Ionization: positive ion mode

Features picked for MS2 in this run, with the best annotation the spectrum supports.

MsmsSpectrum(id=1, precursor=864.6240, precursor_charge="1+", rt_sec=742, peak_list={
    864.615: (2, "precursor"),
    447.346: 4,
    301.273: 2,
    257.248: 4,
    177.112: (16, "C8H17O4+"),
    175.097: 2,
    161.117: 3,
    133.086: (49, "C6H13O3+"),
    131.070: 3,
    117.091: (13, "C6H13O2+"),
    111.117: 3,
    99.117: 2,
    97.101: 3,
    89.060: (100, "C4H9O2+"),
    87.044: (14, "C4H7O2+"),
    85.101: (16, "C6H13+"),
    83.086: 2
})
Likely formula C42H86O16 ([M+NH4]+, ion C42H90NO16+). Class: Organooxygen compounds.
Chance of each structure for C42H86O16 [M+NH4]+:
0.30 CCCCCCCCCCCCOCCOCCOCCOCCOCCOCCOCCOCCOCCOCCOCCOCCOCCOCCOCCO
0.70 none of these

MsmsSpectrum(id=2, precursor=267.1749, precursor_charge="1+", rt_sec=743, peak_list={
    267.174: (57, "precursor"),
    252.151: 2,
    226.216: 8,
    225.128: (100, "C16H17O+ (C3H6 lost)"),
    224.120: (17, "C16H16O+•"),
    209.117: 3,
    207.117: (18, "C16H15+ (C3H8O lost)"),
    197.132: (11, "C15H17+ (C4H6O lost)"),
    192.093: 7,
    191.179: 2,
    183.116: 3,
    181.101: 4,
    155.086: (43, "C12H11+"),
    123.117: 3,
    121.100: 2,
    109.101: (5, "C8H13+"),
    98.984: 4,
    97.101: (4, "C7H13+"),
    95.086: (7, "C7H11+"),
    83.085: 3,
    81.069: (5, "C6H9+")
})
Ion formula C19H23O+; adduct and structure open.

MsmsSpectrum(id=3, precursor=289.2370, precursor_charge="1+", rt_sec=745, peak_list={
    272.159: 12,
    271.241: 2,
    271.205: 12,
    243.212: 3,
    171.138: (100, "C10H19O2+"),
    145.101: 2,
    133.101: 2,
    121.101: 2,
    109.101: (4, "C8H13+"),
    95.086: 4,
    81.070: 2
})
Likely formula C16H32O4 ([M+H]+, ion C16H33O4+). Class: Fatty Acyls.

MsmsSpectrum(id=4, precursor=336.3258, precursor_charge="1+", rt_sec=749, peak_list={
    336.326: (37, "precursor"),
    319.300: (99, "C22H39O+ (NH3 lost)"),
    301.288: (38, "C22H37+ (H2O + NH3 lost)"),
    175.148: (14, "C13H19+"),
    161.133: (16, "C12H17+"),
    151.096: 18,
    149.133: (21, "C11H17+"),
    147.117: (22, "C11H15+"),
    137.132: (18, "C10H17+"),
    135.117: (28, "C10H15+"),
    133.101: (19, "C10H13+"),
    123.117: (38, "C9H15+"),
    121.101: (32, "C9H13+"),
    119.085: (13, "C9H11+"),
    114.091: (15, "C6H12NO+"),
    111.117: (19, "C8H15+"),
    109.101: (71, "C8H13+"),
    107.086: (22, "C8H11+"),
    105.070: (13, "C8H9+"),
    100.076: (14, "C5H10NO+"),
    97.101: (51, "C7H13+"),
    95.086: (100, "C7H11+"),
    93.070: (18, "C7H9+"),
    91.054: (18, "C7H7+"),
    89.060: 16,
    85.101: (17, "C6H13+"),
    83.086: (62, "C6H11+"),
    81.070: (85, "C6H9+")
})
Likely formula C22H41NO ([M+H]+, ion C22H42NO+).

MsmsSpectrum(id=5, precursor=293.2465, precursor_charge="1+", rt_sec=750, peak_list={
    293.244: 28,
    275.236: (54, "C19H31O+ (H2O lost)"),
    257.226: (100, "C19H29+ (2 H2O lost)"),
    217.196: (11, "C16H25+ (C3H8O2 lost)"),
    201.164: 49,
    187.148: 9,
    175.148: (14, "C13H19+"),
    173.132: 9,
    163.148: (8, "C12H19+"),
    161.133: (14, "C12H17+"),
    159.117: (9, "C12H15+"),
    149.133: (13, "C11H17+"),
    147.117: (16, "C11H15+"),
    145.101: (18, "C11H13+"),
    137.096: (8, "C9H13O+"),
    135.117: (20, "C10H15+"),
    133.101: (14, "C10H13+"),
    125.107: 14,
    123.117: (8, "C9H15+"),
    121.101: (15, "C9H13+"),
    119.085: (13, "C9H11+"),
    109.101: (20, "C8H13+"),
    107.086: (14, "C8H11+"),
    105.070: (8, "C8H9+"),
    95.086: (41, "C7H11+"),
    93.070: (14, "C7H9+"),
    83.086: (8, "C6H11+"),
    81.070: (35, "C6H9+")
})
Likely formula C19H32O2 ([M+H]+, ion C19H33O2+).

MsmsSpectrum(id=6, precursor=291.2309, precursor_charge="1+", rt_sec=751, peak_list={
    291.231: (80, "precursor"),
    274.175: 15,
    273.221: (100, "C19H29O+ (H2O lost)"),
    255.211: (37, "C19H27+ (2 H2O lost)"),
    245.226: (15, "C18H29+ (CH2O2 lost)"),
    217.105: 6,
    215.179: (11, "C16H23+ (C3H8O2 lost)"),
    199.148: 14,
    185.132: 5,
    171.116: 5,
    167.143: (42, "C11H19O+"),
    159.117: (14, "C12H15+"),
    149.132: (8, "C11H17+"),
    147.117: (93, "C11H15+"),
    145.101: (7, "C11H13+"),
    135.117: (7, "C10H15+"),
    133.101: (5, "C10H13+"),
    127.111: (8, "C8H15O+"),
    123.117: (7, "C9H15+"),
    121.101: (9, "C9H13+"),
    119.086: (10, "C9H11+"),
    109.101: (23, "C8H13+"),
    107.085: (9, "C8H11+"),
    105.070: (7, "C8H9+"),
    95.085: (12, "C7H11+"),
    93.070: (6, "C7H9+"),
    85.065: (22, "C5H9O+"),
    81.070: (9, "C6H9+")
})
Ion formula C19H31O2+; adduct and structure open.

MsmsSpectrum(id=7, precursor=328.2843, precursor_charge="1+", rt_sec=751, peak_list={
    328.284: (19, "precursor"),
    310.273: (100, "C19H36NO2+ (H2O lost)"),
    292.263: (2, "C19H34NO+ (2 H2O lost)"),
    251.237: (12, "C17H31O+ (C2H7NO2 lost)"),
    233.226: (17, "C17H29+ (C2H9NO3 lost)"),
    177.164: (5, "C13H21+"),
    163.148: (7, "C12H19+"),
    151.148: (4, "C11H19+"),
    149.132: (14, "C11H17+"),
    137.133: (5, "C10H17+"),
    135.117: (24, "C10H15+"),
    128.070: 6,
    125.096: (3, "C8H13O+"),
    123.117: (9, "C9H15+"),
    121.101: (26, "C9H13+"),
    111.116: (11, "C8H15+"),
    111.081: 6,
    109.101: (14, "C8H13+"),
    107.085: (12, "C8H11+"),
    97.101: (28, "C7H13+"),
    97.065: (6, "C6H9O+"),
    95.086: (26, "C7H11+"),
    93.070: (10, "C7H9+"),
    86.060: (4, "C4H8NO+"),
    85.101: 8,
    83.086: (23, "C6H11+"),
    81.070: (22, "C6H9+"),
    79.054: (4, "C6H7+")
})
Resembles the [M+H]+ spectrum of Avocadene 1-acetate (C=CCCCCCCCCCCCC(O)CC(O)COC(C)=O, m/z 329.2686); the precursor differs by +HN -O. Formula C19H37NO3, [M+H]+. The formula is firmer than the structure.

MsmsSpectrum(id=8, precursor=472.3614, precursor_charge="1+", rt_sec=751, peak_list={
    455.337: (24, "C26H47O6+ (NH3 lost)"),
    447.348: 4,
    315.180: (100, "C16H27O6+"),
    305.247: 12,
    271.153: (5, "C14H23O5+"),
    261.221: 15,
    227.128: (6, "C12H19O4+"),
    219.174: (5, "C15H23O+"),
    209.117: (21, "C12H17O3+"),
    177.112: 8,
    165.091: (47, "C10H13O2+"),
    147.081: (11, "C10H11O+"),
    135.080: 2,
    134.071: 3,
    133.086: 55,
    121.065: (69, "C8H9O+"),
    95.085: 3,
    93.070: (9, "C7H9+"),
    91.054: 4,
    89.060: 67,
    87.044: (5, "C4H7O2+"),
    85.101: (26, "C6H13+"),
    83.086: 4
})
Likely formula C26H46O6 ([M+NH4]+, ion C26H50NO6+).
Chance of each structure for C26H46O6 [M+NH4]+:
0.07 CCCCCCCC(C)(C)c1ccc(OCCOCCOCCOCCOCCO)cc1 (in silico)
0.06 CCCCCCCCCCc1ccc(OCCOCCOCCOCCOCCO)cc1 (in silico)
0.87 none of these

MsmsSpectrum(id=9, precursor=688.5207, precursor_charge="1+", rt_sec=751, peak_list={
    688.523: (3, "precursor"),
    671.494: (4, "C34H71O12+ (NH3 lost)"),
    447.347: 4,
    301.273: (4, "C18H37O3+"),
    257.247: (7, "C16H33O2+"),
    221.138: (3, "C10H21O5+"),
    213.221: (2, "C14H29O+"),
    177.112: (17, "C8H17O4+"),
    161.117: (2, "C8H17O3+"),
    133.086: (53, "C6H13O3+"),
    131.070: (3, "C6H11O3+"),
    117.091: (9, "C6H13O2+"),
    111.117: (3, "C8H15+"),
    99.117: (2, "C7H15+"),
    97.101: (4, "C7H13+"),
    89.060: (100, "C4H9O2+"),
    87.044: (10, "C4H7O2+"),
    85.101: (17, "C6H13+"),
    83.086: (2, "C6H11+")
})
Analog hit: Polidocanol | CCCCCCCCCCCCOCCOCCOCCOCCOCCOCCOCCOCCOCCO | [M+NH4]+ | delta +88.0524 | +C4H8O2. Formula C34H70O12, [M+NH4]+. The link is tentative.

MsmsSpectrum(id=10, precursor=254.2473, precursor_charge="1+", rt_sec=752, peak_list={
    254.248: (100, "precursor"),
    237.221: (21, "C16H29O+ (NH3 lost)"),
    219.211: (27, "C16H27+ (H2O + NH3 lost)"),
    212.238: (7, "C14H30N+ (C2H2O lost)"),
    201.163: 7,
    163.148: 10,
    149.133: 15,
    137.132: (6, "C10H17+"),
    135.117: (27, "C10H15+"),
    128.107: (8, "C7H14NO+"),
    125.096: (7, "C8H13O+"),
    123.117: (11, "C9H15+"),
    121.101: (25, "C9H13+"),
    114.091: (14, "C6H12NO+"),
    111.117: (12, "C8H15+"),
    111.080: (11, "C7H11O+"),
    109.101: (23, "C8H13+"),
    107.086: (17, "C8H11+"),
    100.076: (12, "C5H10NO+"),
    97.101: (36, "C7H13+"),
    97.065: (11, "C6H9O+"),
    95.086: (36, "C7H11+"),
    93.070: (13, "C7H9+"),
    86.060: (7, "C4H8NO+"),
    85.101: (6, "C6H13+"),
    83.086: (42, "C6H11+"),
    81.070: (31, "C6H9+"),
    79.054: (6, "C6H7+")
})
Ion formula C16H32NO+; adduct and structure open. Class: Fatty Acyls.

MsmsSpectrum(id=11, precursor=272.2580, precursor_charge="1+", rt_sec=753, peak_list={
    272.258: (50, "precursor"),
    254.248: (53, "C16H32NO+ (H2O lost)"),
    244.263: (100, "C15H34NO+ (CO lost)"),
    237.221: (7, "C16H29O+ (H2O + NH3 lost)"),
    226.253: (8, "C15H32N+ (CH2O2 lost)"),
    219.211: (7, "C16H27+ (2 H2O + NH3 lost)"),
    163.148: 2,
    149.132: (4, "C11H17+"),
    135.117: (6, "C10H15+"),
    125.096: 2,
    123.117: 3,
    121.101: (4, "C9H13+"),
    114.091: 3,
    111.117: 3,
    111.080: 3,
    109.101: 3,
    107.086: 3,
    100.076: 3,
    97.101: (8, "C7H13+"),
    97.065: 3,
    95.086: (5, "C7H11+"),
    93.070: 3,
    86.060: 3,
    85.101: 4,
    83.086: (11, "C6H11+"),
    81.070: (6, "C6H9+")
})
Likely formula C16H33NO2 ([M+H]+, ion C16H34NO2+).

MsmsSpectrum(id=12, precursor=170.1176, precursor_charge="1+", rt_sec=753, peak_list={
    170.118: (15, "precursor"),
    153.091: (34, "C9H13O2+ (NH3 lost)"),
    152.107: (14, "C9H14NO+ (H2O lost)"),
    135.080: (100, "C9H11O+ (H2O + NH3 lost)"),
    128.143: 18,
    126.091: 2,
    125.096: (43, "C8H13O+ (CH3NO lost)"),
    124.112: 3,
    117.070: (16, "C9H9+ (2 H2O + NH3 lost)"),
    111.117: 4,
    111.080: (21, "C7H11O+ (C2H5NO lost)"),
    110.096: (8, "C7H12N+ (C2H4O2 lost)"),
    109.101: (8, "C8H13+ (CH3NO2 lost)"),
    109.065: (14, "C7H9O+ (C2H7NO lost)"),
    107.086: (74, "C8H11+ (CH5NO2 lost)"),
    97.101: (12, "C7H13+ (C2H3NO2 lost)"),
    97.065: 3,
    95.049: 3,
    93.070: (78, "C7H9+ (C2H7NO2 lost)"),
    91.054: (12, "C7H7+ (C2H9NO2 lost)"),
    84.081: 3,
    83.086: (6, "C6H11+ (C3H5NO2 lost)"),
    81.070: (12, "C6H9+ (C3H7NO2 lost)"),
    79.054: (47, "C6H7+ (C3H9NO2 lost)")
})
Ion formula C9H16NO2+; adduct and structure open.

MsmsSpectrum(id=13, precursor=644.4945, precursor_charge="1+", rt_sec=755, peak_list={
    644.502: (3, "precursor"),
    627.469: (5, "C32H67O11+ (NH3 lost)"),
    459.280: (2, "C20H43O11+"),
    447.347: 3,
    301.273: (4, "C18H37O3+"),
    257.247: (7, "C16H33O2+"),
    221.138: (3, "C10H21O5+"),
    213.221: (2, "C14H29O+"),
    177.112: (18, "C8H17O4+"),
    133.086: (55, "C6H13O3+"),
    131.070: (2, "C6H11O3+"),
    117.091: (9, "C6H13O2+"),
    111.117: (3, "C8H15+"),
    107.070: (2, "C4H11O3+"),
    99.117: (2, "C7H15+"),
    97.101: (4, "C7H13+"),
    89.060: (100, "C4H9O2+"),
    87.044: (8, "C4H7O2+"),
    85.101: (17, "C6H13+")
})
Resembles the [M+NH4]+ spectrum of Polidocanol (CCCCCCCCCCCCOCCOCCOCCOCCOCCOCCOCCOCCOCCO, m/z 600.4681); the precursor differs by +C2H4O. So [M+NH4]+ of C32H66O11. The formula is firmer than the structure.

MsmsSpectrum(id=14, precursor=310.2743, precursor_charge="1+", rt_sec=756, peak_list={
    310.273: (14, "precursor"),
    293.247: (38, "C19H33O2+ (NH3 lost)"),
    275.236: (64, "C19H31O+ (H2O + NH3 lost)"),
    257.226: (100, "C19H29+ (2 H2O + NH3 lost)"),
    247.242: (29, "C18H31+ (CH5NO2 lost)"),
    231.211: (13, "C17H27+ (C2H9NO2 lost)"),
    201.164: 17,
    187.148: 7,
    177.164: (8, "C13H21+"),
    175.148: 9,
    163.148: (10, "C12H19+"),
    151.148: (11, "C11H19+"),
    149.132: (22, "C11H17+"),
    147.116: (8, "C11H15+"),
    137.132: (7, "C10H17+"),
    135.117: (43, "C10H15+"),
    133.101: (7, "C10H13+"),
    123.117: (16, "C9H15+"),
    121.101: (54, "C9H13+"),
    119.085: (7, "C9H11+"),
    109.101: (28, "C8H13+"),
    107.086: (23, "C8H11+"),
    97.101: (14, "C7H13+"),
    95.085: (55, "C7H11+"),
    93.070: (25, "C7H9+"),
    83.086: (23, "C6H11+"),
    81.070: (39, "C6H9+"),
    79.054: (12, "C6H7+")
})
Ion formula C19H36NO2+; adduct and structure open.

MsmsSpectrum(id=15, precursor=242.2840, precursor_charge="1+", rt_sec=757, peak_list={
    242.284: (100, "precursor"),
    186.185: 3,
    186.136: 1,
    158.104: 1,
    130.159: (7, "C8H20N+"),
    130.122: 1,
    85.101: (14, "C6H13+")
})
Ion formula C16H36N+; adduct and structure open.

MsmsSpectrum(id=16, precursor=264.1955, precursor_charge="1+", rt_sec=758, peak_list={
    264.196: (100, "precursor"),
    152.071: (97, "C8H10NO2+"),
    137.047: (25, "C7H7NO2+•"),
    120.044: 3
})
Likely formula C16H25NO2 ([M+H]+, ion C16H26NO2+). Class: Benzene and substituted derivatives.
Chance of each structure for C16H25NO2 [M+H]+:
0.30 2-ethylhexyl 4-(methylamino)benzoate, CCCCC(CC)COC(=O)c1ccc(NC)cc1
0.08 octan-2-yl 4-(methylamino)benzoate, CCCCCCC(C)OC(=O)c1ccc(NC)cc1
0.62 none of these

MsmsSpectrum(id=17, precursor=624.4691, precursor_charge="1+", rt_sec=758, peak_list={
    589.437: 2,
    447.347: 3,
    325.274: (83, "C20H37O3+"),
    307.263: (100, "C20H35O2+"),
    263.236: (7, "C18H31O+"),
    245.226: (10, "C18H29+"),
    199.133: (22, "C11H19O3+"),
    183.138: (25, "C11H19O2+"),
    177.112: (5, "C8H17O4+"),
    161.133: 3,
    149.133: 3,
    147.117: (4, "C11H15+"),
    135.117: 4,
    133.101: (5, "C10H13+"),
    133.086: (17, "C6H13O3+"),
    123.117: (6, "C9H15+"),
    121.101: (6, "C9H13+"),
    119.085: 4,
    109.101: (12, "C8H13+"),
    107.086: 4,
    99.044: (5, "C5H7O2+"),
    97.101: (4, "C7H13+"),
    95.086: (16, "C7H11+"),
    93.070: (5, "C7H9+"),
    89.060: (27, "C4H9O2+"),
    87.044: 4,
    83.086: (6, "C6H11+"),
    81.070: (17, "C6H9+")
})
Likely formula C32H62O10 ([M+NH4]+, ion C32H66NO10+).
Chance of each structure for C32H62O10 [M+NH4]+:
0.10 CCCCCCC(O)CC=CCCCCCCCC(=O)OCCOCCOCCOCCOCCOCCOCCO (in silico)
0.90 none of these

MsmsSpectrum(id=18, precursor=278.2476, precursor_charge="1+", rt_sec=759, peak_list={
    278.248: (100, "precursor"),
    260.238: (16, "C18H30N+ (H2O lost)"),
    190.159: (7, "C13H20N+ (C5H12O lost)"),
    180.138: (8, "C11H18NO+ (C7H14 lost)"),
    176.144: (9, "C12H18N+"),
    170.118: 37,
    169.159: (7, "C11H21O+"),
    162.128: (11, "C11H16N+"),
    159.117: 5,
    148.113: (7, "C10H14N+"),
    145.101: (5, "C11H13+"),
    141.127: (79, "C9H17O+"),
    134.097: (6, "C9H12N+"),
    131.085: (7, "C10H11+"),
    124.112: (52, "C8H14N+"),
    123.117: (32, "C9H15+"),
    122.097: (6, "C8H12N+"),
    117.070: (5, "C9H9+"),
    109.101: (22, "C8H13+"),
    107.086: (12, "C8H11+"),
    105.070: (6, "C8H9+"),
    97.101: (6, "C7H13+"),
    96.081: (5, "C6H10N+"),
    95.086: (36, "C7H11+"),
    91.054: (7, "C7H7+"),
    83.086: (7, "C6H11+"),
    81.070: (76, "C6H9+"),
    79.054: (21, "C6H7+")
})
Likely formula C18H31NO ([M+H]+, ion C18H32NO+).

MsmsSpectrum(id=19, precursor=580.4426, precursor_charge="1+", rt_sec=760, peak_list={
    325.274: 79,
    307.263: (100, "C20H35O2+"),
    283.175: 3,
    263.237: (7, "C18H31O+"),
    245.226: (10, "C18H29+"),
    199.133: (23, "C11H19O3+"),
    183.138: (26, "C11H19O2+"),
    177.112: 3,
    161.133: 3,
    149.133: 2,
    147.117: 3,
    137.133: 3,
    135.117: 4,
    133.101: (5, "C10H13+"),
    133.086: (11, "C6H13O3+"),
    123.117: (6, "C9H15+"),
    121.101: (5, "C9H13+"),
    119.086: 3,
    109.101: (11, "C8H13+"),
    107.086: 4,
    99.044: (7, "C5H7O2+"),
    97.101: (5, "C7H13+"),
    95.086: (17, "C7H11+"),
    93.070: (5, "C7H9+"),
    89.060: (18, "C4H9O2+"),
    83.086: (6, "C6H11+"),
    81.070: (15, "C6H9+"),
    79.054: 2
})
Likely formula C30H58O9 ([M+NH4]+, ion C30H62NO9+).
Chance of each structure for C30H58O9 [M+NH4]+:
0.09 CCCCCCC(O)CC=CCCCCCCCC(=O)OCCOCCOCCOCCOCCOCCO (in silico)
0.03 CCCCCCCCC1OC1CCCCCCCC(=O)OCCOCCOCCOCCOCCOCCO (in silico)
0.88 none of these

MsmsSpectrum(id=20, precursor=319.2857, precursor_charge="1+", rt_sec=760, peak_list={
    301.251: 4,
    151.097: (14, "C6H15O4+"),
    134.072: 4,
    123.117: 3,
    117.091: (12, "C6H13O2+"),
    97.101: (5, "C7H13+"),
    95.086: (6, "C7H11+"),
    89.060: 28,
    85.101: (100, "C6H13+"),
    83.086: (6, "C6H11+")
})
Likely formula C18H38O4 ([M+H]+, ion C18H39O4+).
Chance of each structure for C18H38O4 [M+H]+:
0.18 Triethylene Glycol Monododecyl Ether, CCCCCCCCCCCCOCCOCCOCCO
0.04 2-[2-[2-(3-methylundecoxy)ethoxy]ethoxy]ethanol, CCCCCCCCC(C)CCOCCOCCOCCO
0.78 none of these
